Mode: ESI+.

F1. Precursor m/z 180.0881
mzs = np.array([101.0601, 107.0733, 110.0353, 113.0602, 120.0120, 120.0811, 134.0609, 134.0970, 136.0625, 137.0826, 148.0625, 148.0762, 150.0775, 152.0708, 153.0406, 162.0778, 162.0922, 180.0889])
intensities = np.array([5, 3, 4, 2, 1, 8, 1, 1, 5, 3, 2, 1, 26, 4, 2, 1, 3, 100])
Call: The ion is C7H10N5O+. Likely class: Imidazopyrimidines. Estimated probability 0.96. Retention 1.0 min.
Candidates for C7H9N5O [M+H]+, with the chance of each: 9-(methoxymethyl)purin-6-amine, COCn1cnc2c(N)ncnc21, p=27% | other, p=73%
Peaks: 180.0889 precursor | 162.0778 C7H8N5+ | 150.0775 C6H8N5+ | 148.0625 C6H6N5+ | 137.0826 C6H9N4+ | 136.0625 C5H6N5+ | 110.0353 C4H4N3O+

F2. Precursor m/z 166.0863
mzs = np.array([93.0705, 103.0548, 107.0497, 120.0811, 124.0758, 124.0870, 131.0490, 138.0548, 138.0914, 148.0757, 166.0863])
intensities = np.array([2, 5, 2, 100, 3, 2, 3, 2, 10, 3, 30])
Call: The ion is C9H12NO2+. Likely class: Carboxylic acids and derivatives. Estimated probability 1.00. Retention 1.6 min.
Peaks: 166.0863 precursor | 138.0914 C8H12NO+ | 120.0811 C8H10N+ | 103.0548 C8H7+

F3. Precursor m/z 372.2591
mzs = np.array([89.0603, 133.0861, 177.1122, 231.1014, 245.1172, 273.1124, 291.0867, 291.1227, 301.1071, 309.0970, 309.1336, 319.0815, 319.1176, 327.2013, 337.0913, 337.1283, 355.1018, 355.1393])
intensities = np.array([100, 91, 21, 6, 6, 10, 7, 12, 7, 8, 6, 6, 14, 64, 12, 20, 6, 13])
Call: C16H38NO8+; most likely C16H34O8 as [M+NH4]+. No structure assigned. Likely class: Organooxygen compounds. Estimated probability 0.94. Retention 3.3 min.
Candidates for C16H34O8 [M+NH4]+, with the chance of each: CCOCCOCCOCCOCCOCCOCCOCCO, p=20% | other, p=80%
Peaks: 177.1122 C8H17O4+ | 89.0603 C4H9O2+

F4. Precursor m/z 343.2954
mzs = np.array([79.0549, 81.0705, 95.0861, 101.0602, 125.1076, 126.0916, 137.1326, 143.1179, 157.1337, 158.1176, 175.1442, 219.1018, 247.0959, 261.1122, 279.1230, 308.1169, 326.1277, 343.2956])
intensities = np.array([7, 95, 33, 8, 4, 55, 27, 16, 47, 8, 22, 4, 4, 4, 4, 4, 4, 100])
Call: The ion is C19H39N2O3+. Estimated probability 0.99. Retention 4.3 min.
Peaks: 343.2956 precursor | 175.1442 C8H19N2O2+ | 158.1176 C8H16NO2+ | 157.1337 C8H17N2O+ | 143.1179 C7H15N2O+ | 137.1326 C10H17+ | 126.0916 C7H12NO+ | 125.1076 C7H13N2+ | 101.0602 C5H9O2+ | 95.0861 C7H11+ | 81.0705 C6H9+ | 79.0549 C6H7+

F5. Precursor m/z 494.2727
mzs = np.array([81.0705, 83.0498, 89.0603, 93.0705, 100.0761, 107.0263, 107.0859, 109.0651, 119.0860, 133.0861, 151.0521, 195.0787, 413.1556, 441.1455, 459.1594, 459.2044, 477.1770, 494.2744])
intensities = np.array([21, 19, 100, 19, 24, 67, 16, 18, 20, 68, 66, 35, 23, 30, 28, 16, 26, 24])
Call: The ion is C20H45ClNO10+. Likely class: Organooxygen compounds. Estimated probability 0.97. Retention 5.5 min.
Peaks: 494.2744 precursor | 195.0787 C8H16ClO3+ | 151.0521 C6H12ClO2+ | 119.0860 C9H11+ | 109.0651 C7H9O+ | 107.0859 C8H11+ | 107.0263 C4H8ClO+ | 93.0705 C7H9+ | 89.0603 C4H9O2+ | 83.0498 C5H7O+ | 81.0705 C6H9+

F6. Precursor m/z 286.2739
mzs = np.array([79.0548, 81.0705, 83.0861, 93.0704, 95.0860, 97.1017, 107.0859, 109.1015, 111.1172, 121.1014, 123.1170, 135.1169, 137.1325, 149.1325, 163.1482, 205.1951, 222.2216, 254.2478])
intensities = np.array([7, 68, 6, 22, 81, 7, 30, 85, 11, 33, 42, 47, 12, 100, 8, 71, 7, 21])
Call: The ion is C17H36NO2+. Estimated probability 0.99. Retention 6.5 min.
Peaks: 254.2478 C16H32NO+ | 222.2216 C15H28N+ | 205.1951 C15H25+ | 149.1325 C11H17+ | 137.1325 C10H17+ | 135.1169 C10H15+ | 123.1170 C9H15+ | 121.1014 C9H13+ | 111.1172 C8H15+ | 109.1015 C8H13+ | 107.0859 C8H11+ | 97.1017 C7H13+ | 95.0860 C7H11+ | 93.0704 C7H9+ | 83.0861 C6H11+ | 81.0705 C6H9+ | 79.0548 C6H7+

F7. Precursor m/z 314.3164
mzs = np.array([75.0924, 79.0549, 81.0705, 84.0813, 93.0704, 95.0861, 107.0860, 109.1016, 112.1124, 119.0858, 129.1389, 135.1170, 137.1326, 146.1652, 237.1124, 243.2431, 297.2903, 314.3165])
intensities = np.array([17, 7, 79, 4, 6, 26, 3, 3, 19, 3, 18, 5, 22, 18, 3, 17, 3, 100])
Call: C18H40N3O+; most likely C18H39N3O as [M+H]+. No structure assigned. Estimated probability 0.82. Retention 7.7 min.
Peaks: 314.3165 precursor | 243.2431 C14H31N2O+ | 146.1652 C7H20N3+ | 137.1326 C10H17+ | 135.1170 C10H15+ | 129.1389 C7H17N2+ | 112.1124 C7H14N+ | 95.0861 C7H11+ | 93.0704 C7H9+ | 84.0813 C5H10N+ | 81.0705 C6H9+ | 79.0549 C6H7+ | 75.0924 C3H11N2+

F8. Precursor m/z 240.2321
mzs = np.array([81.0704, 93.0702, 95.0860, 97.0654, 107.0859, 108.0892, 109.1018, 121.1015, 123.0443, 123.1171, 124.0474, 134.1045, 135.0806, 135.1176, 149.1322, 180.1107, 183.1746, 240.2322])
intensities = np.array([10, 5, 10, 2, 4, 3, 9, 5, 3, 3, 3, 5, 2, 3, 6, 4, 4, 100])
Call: The ion is C15H30NO+. Estimated probability 0.99. Retention 8.6 min.
Peaks: 240.2322 precursor | 183.1746 C12H23O+ | 123.1171 C9H15+ | 121.1015 C9H13+ | 109.1018 C8H13+ | 107.0859 C8H11+ | 97.0654 C6H9O+ | 95.0860 C7H11+ | 93.0702 C7H9+ | 81.0704 C6H9+

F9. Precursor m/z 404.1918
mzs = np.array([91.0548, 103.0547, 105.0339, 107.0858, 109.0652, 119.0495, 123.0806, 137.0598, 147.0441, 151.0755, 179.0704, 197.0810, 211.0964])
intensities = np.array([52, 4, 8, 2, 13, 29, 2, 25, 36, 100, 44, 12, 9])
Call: Level 3: related to the [M+NH4]+ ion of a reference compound, COc1c(CCC(=O)O)cccc1OC1OC(CO)C(O)C(O)C1O, with +C2H4 (+28.0313 Da). (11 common, 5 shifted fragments) Ion C18H30NO9+, neutral C18H26O9. Treat the relationship as a lead only. Retention 8.9 min.
Peaks: 197.0810 C10H13O4+ | 179.0704 C10H11O3+ | 151.0755 C9H11O2+ | 137.0598 C8H9O2+ | 123.0806 C8H11O+ | 119.0495 C8H7O+ | 109.0652 C7H9O+ | 107.0858 C8H11+ | 103.0547 C8H7+ | 91.0548 C7H7+

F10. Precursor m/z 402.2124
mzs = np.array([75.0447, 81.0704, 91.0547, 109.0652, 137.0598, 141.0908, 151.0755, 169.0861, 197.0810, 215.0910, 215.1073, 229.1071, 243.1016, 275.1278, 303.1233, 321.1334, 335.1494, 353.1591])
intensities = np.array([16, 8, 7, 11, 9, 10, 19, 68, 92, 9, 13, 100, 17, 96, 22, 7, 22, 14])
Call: C19H32NO8+; most likely C19H28O8 as [M+NH4]+. No structure assigned. Estimated probability 0.99. Retention 9.2 min.
Peaks: 335.1494 C18H23O6+ | 321.1334 C17H21O6+ | 303.1233 C17H19O5+ | 275.1278 C16H19O4+ | 229.1071 C11H17O5+ | 215.1073 C14H15O2+ | 197.0810 C10H13O4+ | 169.0861 C9H13O3+ | 151.0755 C9H11O2+ | 141.0908 C8H13O2+ | 137.0598 C8H9O2+ | 109.0652 C7H9O+ | 91.0547 C7H7+ | 81.0704 C6H9+ | 75.0447 C3H7O2+

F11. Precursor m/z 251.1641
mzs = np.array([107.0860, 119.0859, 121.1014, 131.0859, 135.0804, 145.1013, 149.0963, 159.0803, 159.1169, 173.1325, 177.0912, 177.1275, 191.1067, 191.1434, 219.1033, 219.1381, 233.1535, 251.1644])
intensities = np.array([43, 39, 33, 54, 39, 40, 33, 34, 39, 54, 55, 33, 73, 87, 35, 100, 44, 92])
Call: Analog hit: artemisinin | CC1CCC2C(C)C(=O)OC3OC4(C)CCC1C32OO4 | [M+H-H2O]+ | delta -13.9793 | +H2 -O. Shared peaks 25, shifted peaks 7. That gives C15H23O3+. The link is tentative. Retention 9.4 min.
Peaks: 251.1644 precursor | 233.1535 C15H21O2+ | 219.1381 C14H19O2+ | 191.1434 C13H19O+ | 191.1067 C12H15O2+ | 177.1275 C12H17O+ | 177.0912 C11H13O2+ | 173.1325 C13H17+ | 159.1169 C12H15+ | 149.0963 C10H13O+ | 145.1013 C11H13+ | 135.0804 C9H11O+ | 131.0859 C10H11+ | 121.1014 C9H13+ | 119.0859 C9H11+ | 107.0860 C8H11+

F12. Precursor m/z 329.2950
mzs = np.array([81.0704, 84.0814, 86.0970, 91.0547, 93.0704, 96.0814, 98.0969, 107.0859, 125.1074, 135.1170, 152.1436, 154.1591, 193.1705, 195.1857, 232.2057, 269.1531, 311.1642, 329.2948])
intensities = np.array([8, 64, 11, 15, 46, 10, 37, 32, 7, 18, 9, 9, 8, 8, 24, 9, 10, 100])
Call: The ion is C22H37N2+. Estimated probability 0.93. Retention 9.5 min.
Peaks: 329.2948 precursor | 232.2057 C16H26N+ | 195.1857 C12H23N2+ | 193.1705 C12H21N2+ | 154.1591 C10H20N+ | 152.1436 C10H18N+ | 135.1170 C10H15+ | 125.1074 C7H13N2+ | 107.0859 C8H11+ | 98.0969 C6H12N+ | 96.0814 C6H10N+ | 93.0704 C7H9+ | 91.0547 C7H7+ | 86.0970 C5H12N+ | 84.0814 C5H10N+ | 81.0704 C6H9+

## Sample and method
Source given for the study: environmental samples
Mass spectrometer: Q Exactive
Study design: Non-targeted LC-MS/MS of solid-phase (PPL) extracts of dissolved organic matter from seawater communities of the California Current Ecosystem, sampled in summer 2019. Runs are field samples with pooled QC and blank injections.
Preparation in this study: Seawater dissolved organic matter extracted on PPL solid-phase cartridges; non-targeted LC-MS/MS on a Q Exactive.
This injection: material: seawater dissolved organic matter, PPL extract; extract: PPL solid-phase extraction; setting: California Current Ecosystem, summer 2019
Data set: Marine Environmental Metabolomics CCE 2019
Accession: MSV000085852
